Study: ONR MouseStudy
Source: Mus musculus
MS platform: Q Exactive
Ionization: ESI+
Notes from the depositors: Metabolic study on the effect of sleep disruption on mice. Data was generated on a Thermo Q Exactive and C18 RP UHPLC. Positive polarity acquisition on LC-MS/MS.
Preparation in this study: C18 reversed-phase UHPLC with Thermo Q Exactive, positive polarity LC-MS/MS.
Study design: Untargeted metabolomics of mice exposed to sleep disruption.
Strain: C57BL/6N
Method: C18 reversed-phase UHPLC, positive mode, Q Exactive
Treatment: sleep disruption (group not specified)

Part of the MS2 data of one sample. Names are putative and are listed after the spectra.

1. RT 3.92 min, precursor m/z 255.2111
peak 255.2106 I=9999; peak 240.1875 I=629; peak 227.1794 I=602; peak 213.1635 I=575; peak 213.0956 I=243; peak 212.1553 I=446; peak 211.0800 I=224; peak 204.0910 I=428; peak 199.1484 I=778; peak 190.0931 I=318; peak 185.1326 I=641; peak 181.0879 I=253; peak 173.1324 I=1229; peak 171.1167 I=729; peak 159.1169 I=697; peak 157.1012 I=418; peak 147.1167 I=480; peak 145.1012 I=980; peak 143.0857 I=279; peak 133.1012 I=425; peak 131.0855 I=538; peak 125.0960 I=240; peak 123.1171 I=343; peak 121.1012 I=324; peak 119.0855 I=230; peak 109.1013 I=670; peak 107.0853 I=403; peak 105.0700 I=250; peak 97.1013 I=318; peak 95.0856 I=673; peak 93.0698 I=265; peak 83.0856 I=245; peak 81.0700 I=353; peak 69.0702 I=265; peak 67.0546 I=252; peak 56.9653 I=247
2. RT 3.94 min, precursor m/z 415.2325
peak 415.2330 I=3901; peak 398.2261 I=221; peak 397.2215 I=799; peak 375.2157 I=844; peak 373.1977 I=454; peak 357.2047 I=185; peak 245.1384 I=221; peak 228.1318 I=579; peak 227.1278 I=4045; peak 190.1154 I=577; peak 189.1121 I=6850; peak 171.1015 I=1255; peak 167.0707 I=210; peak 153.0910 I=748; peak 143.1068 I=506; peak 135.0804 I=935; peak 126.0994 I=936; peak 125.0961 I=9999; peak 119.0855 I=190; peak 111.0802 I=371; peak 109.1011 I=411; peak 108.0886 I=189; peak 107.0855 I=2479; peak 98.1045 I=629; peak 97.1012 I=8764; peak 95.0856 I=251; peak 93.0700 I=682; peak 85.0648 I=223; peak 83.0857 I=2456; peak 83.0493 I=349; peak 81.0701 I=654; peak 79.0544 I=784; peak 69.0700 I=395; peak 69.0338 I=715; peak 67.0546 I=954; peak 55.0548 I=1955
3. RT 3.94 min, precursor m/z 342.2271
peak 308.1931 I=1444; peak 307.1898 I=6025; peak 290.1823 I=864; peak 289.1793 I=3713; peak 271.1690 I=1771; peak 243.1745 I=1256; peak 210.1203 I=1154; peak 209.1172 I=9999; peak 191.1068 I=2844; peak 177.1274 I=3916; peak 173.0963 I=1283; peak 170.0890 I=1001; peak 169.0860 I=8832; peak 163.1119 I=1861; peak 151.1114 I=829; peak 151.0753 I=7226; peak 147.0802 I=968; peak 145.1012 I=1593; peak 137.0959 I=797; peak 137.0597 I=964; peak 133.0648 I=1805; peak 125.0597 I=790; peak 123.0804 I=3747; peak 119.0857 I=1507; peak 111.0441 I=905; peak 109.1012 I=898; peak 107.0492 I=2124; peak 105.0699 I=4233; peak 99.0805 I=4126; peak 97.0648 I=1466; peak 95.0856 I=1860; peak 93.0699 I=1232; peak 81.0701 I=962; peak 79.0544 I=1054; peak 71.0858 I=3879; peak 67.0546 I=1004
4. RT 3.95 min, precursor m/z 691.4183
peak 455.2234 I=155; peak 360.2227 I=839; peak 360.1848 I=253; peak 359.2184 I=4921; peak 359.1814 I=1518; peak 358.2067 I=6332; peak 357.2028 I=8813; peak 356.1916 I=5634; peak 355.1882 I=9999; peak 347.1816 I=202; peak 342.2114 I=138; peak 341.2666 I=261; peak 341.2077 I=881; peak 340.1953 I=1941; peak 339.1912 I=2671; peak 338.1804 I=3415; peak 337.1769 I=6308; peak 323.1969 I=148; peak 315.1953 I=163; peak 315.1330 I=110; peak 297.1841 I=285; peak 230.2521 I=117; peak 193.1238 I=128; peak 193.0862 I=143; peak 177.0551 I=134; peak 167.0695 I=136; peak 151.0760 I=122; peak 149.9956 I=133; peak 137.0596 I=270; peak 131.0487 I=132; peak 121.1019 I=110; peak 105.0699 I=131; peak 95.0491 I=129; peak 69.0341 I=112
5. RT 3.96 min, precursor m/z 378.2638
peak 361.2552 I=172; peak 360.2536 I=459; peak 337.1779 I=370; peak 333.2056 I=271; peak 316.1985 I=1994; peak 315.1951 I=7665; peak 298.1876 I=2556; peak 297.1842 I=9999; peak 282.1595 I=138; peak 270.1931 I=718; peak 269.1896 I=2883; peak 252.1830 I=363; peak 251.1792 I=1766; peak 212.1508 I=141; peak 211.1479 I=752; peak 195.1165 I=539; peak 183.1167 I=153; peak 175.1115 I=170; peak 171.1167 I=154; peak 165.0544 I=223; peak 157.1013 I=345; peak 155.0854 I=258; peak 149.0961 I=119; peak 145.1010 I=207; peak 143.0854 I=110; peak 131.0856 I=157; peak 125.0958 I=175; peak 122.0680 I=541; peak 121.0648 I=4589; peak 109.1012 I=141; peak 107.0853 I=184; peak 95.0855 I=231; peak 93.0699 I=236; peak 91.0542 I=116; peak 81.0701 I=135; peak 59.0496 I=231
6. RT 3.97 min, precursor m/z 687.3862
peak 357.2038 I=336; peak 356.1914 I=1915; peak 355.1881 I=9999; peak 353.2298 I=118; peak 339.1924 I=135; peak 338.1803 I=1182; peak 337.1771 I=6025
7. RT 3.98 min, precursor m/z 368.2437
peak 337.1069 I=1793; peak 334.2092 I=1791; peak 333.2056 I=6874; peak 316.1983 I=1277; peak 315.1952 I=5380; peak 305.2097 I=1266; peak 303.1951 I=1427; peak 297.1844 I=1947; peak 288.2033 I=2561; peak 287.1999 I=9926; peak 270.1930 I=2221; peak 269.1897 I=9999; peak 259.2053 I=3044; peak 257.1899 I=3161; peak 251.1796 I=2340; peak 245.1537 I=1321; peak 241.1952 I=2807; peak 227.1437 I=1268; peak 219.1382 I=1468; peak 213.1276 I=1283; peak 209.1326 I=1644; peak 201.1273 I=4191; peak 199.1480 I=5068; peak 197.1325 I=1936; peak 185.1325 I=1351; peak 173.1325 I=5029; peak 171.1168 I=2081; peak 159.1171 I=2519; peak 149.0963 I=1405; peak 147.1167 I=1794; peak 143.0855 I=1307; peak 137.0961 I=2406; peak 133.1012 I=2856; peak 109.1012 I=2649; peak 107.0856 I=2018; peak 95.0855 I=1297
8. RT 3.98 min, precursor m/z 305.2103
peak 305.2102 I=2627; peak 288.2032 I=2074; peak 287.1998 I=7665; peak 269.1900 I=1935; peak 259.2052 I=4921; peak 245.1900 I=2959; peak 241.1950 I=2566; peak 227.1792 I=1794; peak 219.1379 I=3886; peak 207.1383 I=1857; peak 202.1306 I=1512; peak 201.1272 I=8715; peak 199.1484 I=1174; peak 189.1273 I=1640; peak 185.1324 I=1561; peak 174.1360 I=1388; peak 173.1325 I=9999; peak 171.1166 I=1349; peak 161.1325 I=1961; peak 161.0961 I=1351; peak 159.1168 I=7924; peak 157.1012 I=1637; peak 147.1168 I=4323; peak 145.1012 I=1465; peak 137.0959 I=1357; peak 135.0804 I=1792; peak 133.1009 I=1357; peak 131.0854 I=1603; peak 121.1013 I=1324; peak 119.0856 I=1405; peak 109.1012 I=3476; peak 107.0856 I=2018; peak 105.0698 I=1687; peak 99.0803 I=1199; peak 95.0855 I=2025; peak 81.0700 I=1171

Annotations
1 (255.2111): The ion is C19H27+. Confidence 1.00.
Assigned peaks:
67.0546 = C5H7+
69.0702 = C5H9+
81.0700 = C6H9+
83.0856 = C6H11+
93.0698 = C7H9+
95.0856 = C7H11+
97.1013 = C7H13+
105.0700 = C8H9+
107.0853 = C8H11+
109.1013 = C8H13+
119.0855 = C9H11+
121.1012 = C9H13+
123.1171 = C9H15+
131.0855 = C10H11+
133.1012 = C10H13+
143.0857 = C11H11+
145.1012 = C11H13+
147.1167 = C11H15+
157.1012 = C12H13+
159.1169 = C12H15+
171.1167 = C13H15+
173.1324 = C13H17+
185.1326 = C14H17+
199.1484 = C15H19+
212.1553 = C16H20+•
213.1635 = C16H21+
227.1794 = C17H23+
240.1875 = C18H24+•
255.2106 = C19H27+ (precursor)
2 (415.2325): The ion is C21H35O8+. Confidence 0.94.
Assigned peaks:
55.0548 = C4H7+
67.0546 = C5H7+
69.0338 = C4H5O+
79.0544 = C6H7+
81.0701 = C6H9+
83.0857 = C6H11+
93.0700 = C7H9+
97.1012 = C7H13+
107.0855 = C8H11+
109.1011 = C8H13+
125.0961 = C8H13O+
135.0804 = C9H11O+
143.1068 = C8H15O2+
153.0910 = C9H13O2+
171.1015 = C9H15O3+
189.1121 = C9H17O4+
227.1278 = C12H19O4+
397.2215 = C21H33O7+
415.2330 = C21H35O8+ (precursor)
3 (342.2271): Ion C18H32NO5+, likely [M+NH4]+ of C18H28O5; structure open. Confidence 0.98.
Assigned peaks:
67.0546 = C5H7+
71.0858 = C5H11+
79.0544 = C6H7+
81.0701 = C6H9+
93.0699 = C7H9+
95.0856 = C7H11+
97.0648 = C6H9O+
99.0805 = C6H11O+
105.0699 = C8H9+
107.0492 = C7H7O+
109.1012 = C8H13+
111.0441 = C6H7O2+
119.0857 = C9H11+
123.0804 = C8H11O+
125.0597 = C7H9O2+
133.0648 = C9H9O+
137.0597 = C8H9O2+
137.0959 = C9H13O+
145.1012 = C11H13+
147.0802 = C10H11O+
151.0753 = C9H11O2+
151.1114 = C10H15O+
163.1119 = C11H15O+
169.0860 = C9H13O3+
173.0963 = C12H13O+
177.1274 = C12H17O+
209.1172 = C12H17O3+
243.1745 = C17H23O+
271.1690 = C18H23O2+
289.1793 = C18H25O3+
307.1898 = C18H27O4+
4 (691.4183): Unassigned.
5 (378.2638): Ion formula probably C22H36NO4+. Confidence 0.63.
Assigned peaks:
121.0648 = C8H9O+
195.1165 = C15H15+
251.1792 = C19H23+
269.1896 = C19H25O+
297.1842 = C20H25O2+
315.1951 = C20H27O3+
360.2536 = C22H34NO3+
6 (687.3862): The ion is C40H56NaO8+.
Assigned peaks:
337.1771 = C20H26NaO3+
355.1881 = C20H28NaO4+
7 (368.2437): Ion C20H34NO5+, likely [M+NH4]+ of C20H30O5; structure open. Confidence 0.97.
Assigned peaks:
95.0855 = C7H11+
107.0856 = C8H11+
109.1012 = C8H13+
133.1012 = C10H13+
137.0961 = C9H13O+
143.0855 = C11H11+
147.1167 = C11H15+
149.0963 = C10H13O+
159.1171 = C12H15+
171.1168 = C13H15+
173.1325 = C13H17+
185.1325 = C14H17+
197.1325 = C15H17+
199.1480 = C15H19+
201.1273 = C14H17O+
219.1382 = C14H19O2+
241.1952 = C18H25+
251.1796 = C19H23+
257.1899 = C18H25O+
259.2053 = C18H27O+
269.1897 = C19H25O+
287.1999 = C19H27O2+
297.1844 = C20H25O2+
303.1951 = C19H27O3+
305.2097 = C19H29O3+
315.1952 = C20H27O3+
333.2056 = C20H29O4+
8 (305.2103): The ion is C19H29O3+. Confidence 1.00.
Assigned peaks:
81.0700 = C6H9+
95.0855 = C7H11+
99.0803 = C6H11O+
105.0698 = C8H9+
107.0856 = C8H11+
109.1012 = C8H13+
119.0856 = C9H11+
121.1013 = C9H13+
131.0854 = C10H11+
133.1009 = C10H13+
135.0804 = C9H11O+
137.0959 = C9H13O+
145.1012 = C11H13+
147.1168 = C11H15+
157.1012 = C12H13+
159.1168 = C12H15+
161.0961 = C11H13O+
161.1325 = C12H17+
171.1166 = C13H15+
173.1325 = C13H17+
185.1324 = C14H17+
189.1273 = C13H17O+
199.1484 = C15H19+
201.1272 = C14H17O+
207.1383 = C13H19O2+
219.1379 = C14H19O2+
227.1792 = C17H23+
241.1950 = C18H25+
245.1900 = C17H25O+
259.2052 = C18H27O+
269.1900 = C19H25O+
287.1998 = C19H27O2+
305.2102 = C19H29O3+ (precursor)
